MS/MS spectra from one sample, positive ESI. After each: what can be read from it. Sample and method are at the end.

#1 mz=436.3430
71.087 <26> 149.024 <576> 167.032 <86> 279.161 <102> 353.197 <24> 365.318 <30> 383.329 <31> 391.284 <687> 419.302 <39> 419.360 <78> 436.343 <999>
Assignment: C26H46NO4+; most likely C26H42O4 as [M+NH4]+. No structure assigned. Class: Benzene and substituted derivatives. Confidence 0.93. RT = 234 s.
Fragment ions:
149.024: C8H5O3+
279.161: C16H23O4+ (C10H23N lost)
391.284: C24H39O4+ (C2H7N lost)
436.343: C26H46NO4+ precursor

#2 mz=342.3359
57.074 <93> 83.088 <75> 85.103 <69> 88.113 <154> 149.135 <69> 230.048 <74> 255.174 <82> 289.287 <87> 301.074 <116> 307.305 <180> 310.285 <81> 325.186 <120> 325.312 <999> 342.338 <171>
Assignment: The ion is C21H44NO2+. Confidence 0.90. RT = 239 s.
Fragment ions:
289.287: C21H37+ (2 H2O + NH3 lost)
325.312: C21H41O2+ (NH3 lost)
342.338: C21H44NO2+ precursor

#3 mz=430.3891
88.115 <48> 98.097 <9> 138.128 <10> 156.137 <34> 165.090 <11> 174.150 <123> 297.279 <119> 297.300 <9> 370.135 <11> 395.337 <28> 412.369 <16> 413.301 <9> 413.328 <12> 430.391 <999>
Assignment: C25H52NO4+; most likely C25H51NO4 as [M+H]+. No structure assigned. Confidence 0.93. RT = 251 s.
Fragment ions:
98.097: C6H12N+
138.128: C9H16N+
156.137: C9H18NO+
165.090: C10H13O2+
174.150: C9H20NO2+
297.279: C19H37O2+ (C6H15NO2 lost)
430.391: C25H52NO4+ precursor
Chance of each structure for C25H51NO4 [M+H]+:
CCCCCCCCCCCCCCCC(=O)OC(C)CN(CC(C)O)CC(C)O (in silico), p=17%
other, p=83%

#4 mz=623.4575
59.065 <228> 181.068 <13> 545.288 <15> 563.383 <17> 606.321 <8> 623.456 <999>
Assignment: Unassigned. RT = 255 s

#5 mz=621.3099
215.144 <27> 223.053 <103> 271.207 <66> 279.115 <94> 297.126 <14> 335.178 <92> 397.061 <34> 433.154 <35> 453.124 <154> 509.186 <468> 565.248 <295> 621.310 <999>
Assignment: C33H51O7P2+; most likely C33H50O7P2 as [M+H]+. No structure assigned. Confidence 0.95. RT = 274 s.
Fragment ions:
215.144: C15H19O+
223.053: C11H12O3P+
271.207: C19H27O+
397.061: C17H19O7P2+
433.154: C19H31O7P2+ (C14H20 lost)
453.124: C21H27O7P2+ (C12H24 lost)
509.186: C25H35O7P2+ (C8H16 lost)
565.248: C29H43O7P2+ (C4H8 lost)
621.310: C33H51O7P2+ precursor
Chance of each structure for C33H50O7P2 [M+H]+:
CC(C)(C)c1ccc(OP2OCC3(CO2)COP(=O)(Oc2ccc(C(C)(C)C)cc2C(C)(C)C)OC3)c(C(C)(C)C)c1, p=30%
CC(C)(C)c1ccc(OP2(=O)OCC3(CO2)COP(=O)(c2ccc(C(C)(C)C)cc2C(C)(C)C)OC3)c(C(C)(C)C)c1 (in silico), p=4%
other, p=66%

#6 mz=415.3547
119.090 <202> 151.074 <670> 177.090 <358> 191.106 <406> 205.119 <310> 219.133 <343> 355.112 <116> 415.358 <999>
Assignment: The ion is C28H47O2+. Confidence 0.99. RT = 292 s.
Fragment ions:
151.074: C9H11O2+
177.090: C11H13O2+
191.106: C12H15O2+
415.358: C28H47O2+ precursor
Chance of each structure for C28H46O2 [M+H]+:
CC(C)=CCCC(C)CCCC(C)CCCC1(C)CCc2cc(O)c(C)c(C)c2O1, p=7%
CC(C)=CCCC(C)CCCC(C)CCCC1(C)CCc2c(C)c(O)cc(C)c2O1, p=7%
other, p=86%

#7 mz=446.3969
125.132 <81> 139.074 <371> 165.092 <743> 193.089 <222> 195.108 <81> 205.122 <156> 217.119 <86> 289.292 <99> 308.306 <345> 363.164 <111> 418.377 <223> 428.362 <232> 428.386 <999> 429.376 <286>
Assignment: Tentative composition C29H52NO2+. Another ion of the same compound would help confirm this. Confidence 0.58. RT = 297 s.
Fragment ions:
125.132: C9H17+
139.074: C8H11O2+
165.092: C10H13O2+
205.122: C13H17O2+
289.292: C21H37+ (C8H15NO2 lost)
428.386: C29H50NO+ (H2O lost)
429.376: C29H49O2+ (NH3 lost)

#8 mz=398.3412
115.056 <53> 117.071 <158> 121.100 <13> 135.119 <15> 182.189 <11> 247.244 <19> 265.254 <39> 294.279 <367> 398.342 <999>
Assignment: The ion is C27H44NO+. Confidence 1.00. RT = 299 s.
Fragment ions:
115.056: C9H7+
117.071: C9H9+
247.244: C18H31+ (C9H13NO lost)
265.254: C18H33O+ (C9H11N lost)
294.279: C19H36NO+ (C8H8 lost)
398.342: C27H44NO+ precursor

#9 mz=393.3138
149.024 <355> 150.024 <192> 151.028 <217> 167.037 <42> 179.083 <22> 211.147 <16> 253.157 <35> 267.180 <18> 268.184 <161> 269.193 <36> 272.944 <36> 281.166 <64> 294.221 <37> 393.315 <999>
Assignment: No confident match or formula. RT = 308 s

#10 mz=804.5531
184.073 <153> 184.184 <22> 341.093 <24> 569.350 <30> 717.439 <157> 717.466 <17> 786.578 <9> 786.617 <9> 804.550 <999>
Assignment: Level 3: PC 38:7 | C46H78NO8P | [M+H]+. RT = 319 s.
Fragment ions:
184.073: C5H15NO4P+
341.093: C19H18O4P+
804.550: C46H79NO8P+ precursor

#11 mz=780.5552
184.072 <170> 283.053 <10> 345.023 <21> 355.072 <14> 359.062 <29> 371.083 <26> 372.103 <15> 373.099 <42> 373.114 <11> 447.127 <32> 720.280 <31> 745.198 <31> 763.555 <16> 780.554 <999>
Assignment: phosphatidylcholine; PC 36:5; C44H78NO8P; [M+H]+. RT = 321 s.
Fragment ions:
184.072: C5H15NO4P+
780.554: C44H79NO8P+ precursor

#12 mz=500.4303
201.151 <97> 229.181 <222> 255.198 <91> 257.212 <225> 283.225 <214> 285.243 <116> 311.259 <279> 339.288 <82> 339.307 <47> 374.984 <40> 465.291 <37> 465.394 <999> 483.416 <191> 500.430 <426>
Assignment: Level 3: DG 26:1 | C29H54O5 | [M+NH4]+. Only the total of carbons and double bonds is known. RT = 325 s.
Fragment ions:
201.151: C11H21O3+
229.181: C13H25O3+
255.198: C15H27O3+
257.212: C15H29O3+
285.243: C17H33O3+
311.259: C19H35O3+ (C10H23NO2 lost)
339.288: C21H39O3+ (C8H19NO2 lost)
465.394: C29H53O4+ (H2O + NH3 lost)
500.430: C29H58NO5+ precursor

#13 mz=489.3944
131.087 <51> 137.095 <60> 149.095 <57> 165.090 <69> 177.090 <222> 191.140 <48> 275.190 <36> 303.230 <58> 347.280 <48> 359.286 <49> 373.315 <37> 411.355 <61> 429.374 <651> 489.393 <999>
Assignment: The ion is C31H53O4+. Confidence 0.98. RT = 335 s.
Fragment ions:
131.087: C10H11+
137.095: C9H13O+
149.095: C10H13O+
303.230: C20H31O2+ (C11H22O2 lost)
429.374: C29H49O2+ (C2H4O2 lost)
489.393: C31H53O4+ precursor

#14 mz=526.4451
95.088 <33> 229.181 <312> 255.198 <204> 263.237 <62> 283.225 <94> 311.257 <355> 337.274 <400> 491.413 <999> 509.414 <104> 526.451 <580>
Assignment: [M+NH4]+ of DG 28:2, C31H56O5 (rule-based lipid annotation). Sum composition; the individual chains are not resolved. RT = 335 s.
Fragment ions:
229.181: C13H25O3+
255.198: C15H27O3+
263.237: C18H31O+
283.225: C17H31O3+
311.257: C19H35O3+
337.274: C21H37O3+ (C10H23NO2 lost)
491.413: C31H55O4+ (H2O + NH3 lost)
526.451: C31H60NO5+ precursor

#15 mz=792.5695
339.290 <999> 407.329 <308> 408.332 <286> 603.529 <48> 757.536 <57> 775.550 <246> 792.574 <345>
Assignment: The ion is C42H83NO10P+. Confidence 0.98. RT = 342 s.
Fragment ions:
339.290: C21H39O3+
408.332: C21H46NO6+
757.536: C42H78O9P+ (H2O + NH3 lost)
775.550: C42H80O10P+ (NH3 lost)
792.574: C42H83NO10P+ precursor

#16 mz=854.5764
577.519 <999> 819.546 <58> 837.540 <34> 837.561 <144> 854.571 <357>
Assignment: phosphatidylinositol; PI 34:1; C43H81O13P; [M+NH4]+. RT = 347 s.
Fragment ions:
577.519: C37H69O4+
819.546: C43H80O12P+ (H2O + NH3 lost)
854.571: C43H85NO13P+ precursor

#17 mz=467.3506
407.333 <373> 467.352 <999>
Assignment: The ion is C29H48NaO3+. Another ion of the same compound would help confirm this. Confidence 0.90. RT = 348 s

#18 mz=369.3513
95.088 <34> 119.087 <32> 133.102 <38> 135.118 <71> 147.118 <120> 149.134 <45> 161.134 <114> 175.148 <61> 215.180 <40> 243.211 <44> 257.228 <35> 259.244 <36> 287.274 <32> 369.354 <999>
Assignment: The ion is C27H45+. Confidence 1.00. RT = 350 s.
Fragment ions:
119.087: C9H11+
133.102: C10H13+
135.118: C10H15+
147.118: C11H15+
149.134: C11H17+
161.134: C12H17+
175.148: C13H19+ (C14H26 lost)
215.180: C16H23+ (C11H22 lost)
243.211: C18H27+ (C9H18 lost)
257.228: C19H29+ (C8H16 lost)
259.244: C19H31+ (C8H14 lost)
287.274: C21H35+ (C6H10 lost)
369.354: C27H45+ precursor

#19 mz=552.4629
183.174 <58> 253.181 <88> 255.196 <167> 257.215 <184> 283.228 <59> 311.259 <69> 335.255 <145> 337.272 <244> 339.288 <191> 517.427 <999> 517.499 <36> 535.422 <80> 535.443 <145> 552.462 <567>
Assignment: Lipid: DG 30:3 (C33H58O5, [M+NH4]+). RT = 353 s.
Fragment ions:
183.174: C12H23O+
253.181: C15H25O3+
255.196: C15H27O3+
283.228: C17H31O3+
311.259: C19H35O3+
337.272: C21H37O3+
339.288: C21H39O3+
517.427: C33H57O4+ (H2O + NH3 lost)
552.462: C33H62NO5+ precursor

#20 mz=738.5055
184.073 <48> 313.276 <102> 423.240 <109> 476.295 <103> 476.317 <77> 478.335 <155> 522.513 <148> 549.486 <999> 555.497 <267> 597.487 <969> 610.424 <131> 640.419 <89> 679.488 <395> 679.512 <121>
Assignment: Fragments are those of a phosphatidylethanolamine. Mass fits PE 36:5, C41H72NO8P, as [M+H]+. Only the total of carbons and double bonds is known. RT = 354 s.
Fragment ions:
313.276: C19H37O3+
476.295: C27H43NO4P+
476.317: C24H47NO6P+
549.486: C35H65O4+ (C6H8NO4P lost)
555.497: C34H67O5+ (C7H6NO3P lost)
610.424: C34H61NO6P+ (C7H12O2 lost)
640.419: C38H59NO5P+ (C3H14O3 lost)

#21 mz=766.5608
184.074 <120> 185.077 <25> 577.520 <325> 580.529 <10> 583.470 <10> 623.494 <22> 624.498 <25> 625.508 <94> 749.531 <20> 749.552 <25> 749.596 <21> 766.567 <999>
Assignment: The ion is C40H81NO10P+. Confidence 0.90. RT = 356 s.
Fragment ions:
184.074: C5H15NO4P+
577.520: C37H69O4+ (C3H12NO6P lost)
623.494: C37H67O7+ (C3H14NO3P lost)
624.498: C33H71NO7P+ (C7H10O3 lost)
625.508: C37H69O7+ (C3H12NO3P lost)
749.531: C40H78O10P+ (NH3 lost)
766.567: C40H81NO10P+ precursor

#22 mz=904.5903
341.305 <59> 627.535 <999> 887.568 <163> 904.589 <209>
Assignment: C47H87NO13P+; most likely C47H83O13P as [M+NH4]+. No structure assigned. Confidence 0.99. RT = 357 s.
Fragment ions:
341.305: C21H41O3+
627.535: C41H71O4+
887.568: C47H84O13P+ (NH3 lost)
904.589: C47H87NO13P+ precursor

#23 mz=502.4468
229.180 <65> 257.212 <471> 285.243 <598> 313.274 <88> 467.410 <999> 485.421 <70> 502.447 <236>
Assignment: diacylglycerol; DG 12:0_14:0; C29H56O5; [M+NH4]+. RT = 358 s.
Fragment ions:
229.180: C13H25O3+
257.212: C15H29O3+
285.243: C17H33O3+
313.274: C19H37O3+ (C10H23NO2 lost)
467.410: C29H55O4+ (H2O + NH3 lost)
485.421: C29H57O5+ (NH3 lost)
502.447: C29H60NO5+ precursor

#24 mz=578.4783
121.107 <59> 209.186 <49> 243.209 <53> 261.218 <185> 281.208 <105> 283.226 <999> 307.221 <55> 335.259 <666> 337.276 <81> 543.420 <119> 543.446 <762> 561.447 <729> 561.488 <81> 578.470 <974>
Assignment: diacylglycerol; DG 14:1_18:3; C35H60O5; [M+NH4]+. RT = 361 s.
Fragment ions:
243.209: C18H27+
283.226: C17H31O3+
335.259: C21H35O3+
337.276: C21H37O3+
543.446: C35H59O4+ (H2O + NH3 lost)

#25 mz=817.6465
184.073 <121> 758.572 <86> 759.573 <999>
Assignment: No annotation. RT = 367 s

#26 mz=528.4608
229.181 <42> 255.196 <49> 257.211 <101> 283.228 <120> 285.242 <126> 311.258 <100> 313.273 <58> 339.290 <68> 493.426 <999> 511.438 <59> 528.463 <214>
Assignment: C31H62NO5+; most likely C31H58O5 as [M+NH4]+. No structure assigned. Confidence 0.99. RT = 369 s.
Fragment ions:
229.181: C13H25O3+
255.196: C15H27O3+
257.211: C15H29O3+
283.228: C17H31O3+
285.242: C17H33O3+
311.258: C19H35O3+
313.273: C19H37O3+
339.290: C21H39O3+ (C10H23NO2 lost)
493.426: C31H57O4+ (H2O + NH3 lost)
511.438: C31H59O5+ (NH3 lost)
528.463: C31H62NO5+ precursor

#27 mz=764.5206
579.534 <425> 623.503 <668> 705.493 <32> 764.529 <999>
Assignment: Lipid: PE 38:6 (C43H74NO8P, [M+H]+). RT = 370 s.
Fragment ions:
579.534: C37H71O4+ (C6H4NO4P lost)
705.493: C41H70O7P+ (C2H5NO lost)
764.529: C43H75NO8P+ precursor

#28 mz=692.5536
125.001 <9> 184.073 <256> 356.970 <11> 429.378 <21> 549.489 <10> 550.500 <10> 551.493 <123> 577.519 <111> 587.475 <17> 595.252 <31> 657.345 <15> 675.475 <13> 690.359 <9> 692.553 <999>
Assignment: [M+H]+ of PC O-30:0, C38H78NO7P (rule-based lipid annotation). Sum composition; the individual chains are not resolved. RT = 371 s.
Fragment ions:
184.073: C5H15NO4P+
577.519: C37H69O4+ (CH10NO3P lost)
692.553: C38H79NO7P+ precursor

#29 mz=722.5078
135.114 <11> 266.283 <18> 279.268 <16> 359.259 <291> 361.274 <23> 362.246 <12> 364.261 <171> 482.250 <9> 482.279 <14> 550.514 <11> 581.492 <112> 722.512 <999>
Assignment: C41H73NO7P+; most likely C41H72NO7P as [M+H]+. No structure assigned. Class: Glycerophospholipids. Confidence 0.98. RT = 371 s.
Fragment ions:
266.283: C18H36N+
279.268: C19H35O+
359.259: C23H35O3+
361.274: C23H37O3+
364.261: C18H39NO4P+
722.512: C41H73NO7P+ precursor

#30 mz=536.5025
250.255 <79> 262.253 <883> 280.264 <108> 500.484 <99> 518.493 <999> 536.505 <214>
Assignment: C34H66NO3+; most likely C34H65NO3 as [M+H]+. No structure assigned. Confidence 1.00. RT = 373 s.
Fragment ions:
250.255: C17H32N+
262.253: C18H32N+
280.264: C18H34NO+
500.484: C34H62NO+ (2 H2O lost)
518.493: C34H64NO2+ (H2O lost)
536.505: C34H66NO3+ precursor

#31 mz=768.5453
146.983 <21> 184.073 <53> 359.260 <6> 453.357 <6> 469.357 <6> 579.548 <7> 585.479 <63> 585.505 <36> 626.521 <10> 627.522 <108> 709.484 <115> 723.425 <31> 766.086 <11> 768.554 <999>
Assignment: The ion is C41H80NNaO8P+. Class: Glycerophospholipids. Confidence 0.91. RT = 374 s.
Fragment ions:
146.983: C2H5NaO4P+
359.260: C23H35O3+
579.548: C39H72NaO+ (C2H8NO7P lost)
709.484: C38H71NaO8P+ (C3H9N lost)
768.554: C41H80NNaO8P+ precursor

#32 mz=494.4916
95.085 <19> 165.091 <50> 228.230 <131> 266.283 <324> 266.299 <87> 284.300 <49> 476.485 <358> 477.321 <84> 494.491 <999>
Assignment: The ion is C32H64NO2+. Confidence 1.00. RT = 376 s.
Fragment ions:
95.085: C7H11+
266.283: C18H36N+
476.485: C32H62NO+ (H2O lost)
494.491: C32H64NO2+ precursor
Chance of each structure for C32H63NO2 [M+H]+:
CCCCCCCCCCCCCC=CC(O)C(C)NC(=O)CCCCCCCCCCCCC (in silico), p=13%
N-[(E,2R)-1-hydroxyoctadec-4-en-2-yl]tetradecanamide, CCCCCCCCCCCCCC=CCC(CO)NC(=O)CCCCCCCCCCCCC, p=6%
N-(3-hydroxyoctadec-4-enyl)tetradecanamide, CCCCCCCCCCCCCC=CC(O)CCNC(=O)CCCCCCCCCCCCC, p=3%
other, p=78%

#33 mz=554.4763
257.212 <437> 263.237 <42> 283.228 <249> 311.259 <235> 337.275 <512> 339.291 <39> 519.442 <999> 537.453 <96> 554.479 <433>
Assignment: DG 30:2, C33H60O5, [M+NH4]+; diacylglycerol by its class-specific fragments. Only the total of carbons and double bonds is known. RT = 376 s.
Fragment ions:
257.212: C15H29O3+
263.237: C18H31O+
283.228: C17H31O3+
311.259: C19H35O3+
337.275: C21H37O3+
519.442: C33H59O4+ (H2O + NH3 lost)
537.453: C33H61O5+ (NH3 lost)
554.479: C33H64NO5+ precursor

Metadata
Organism: Homo sapiens
Time: 7 days
Dose: 1 uM
Material: white adipose tissue
Method: positive ion mode
Project: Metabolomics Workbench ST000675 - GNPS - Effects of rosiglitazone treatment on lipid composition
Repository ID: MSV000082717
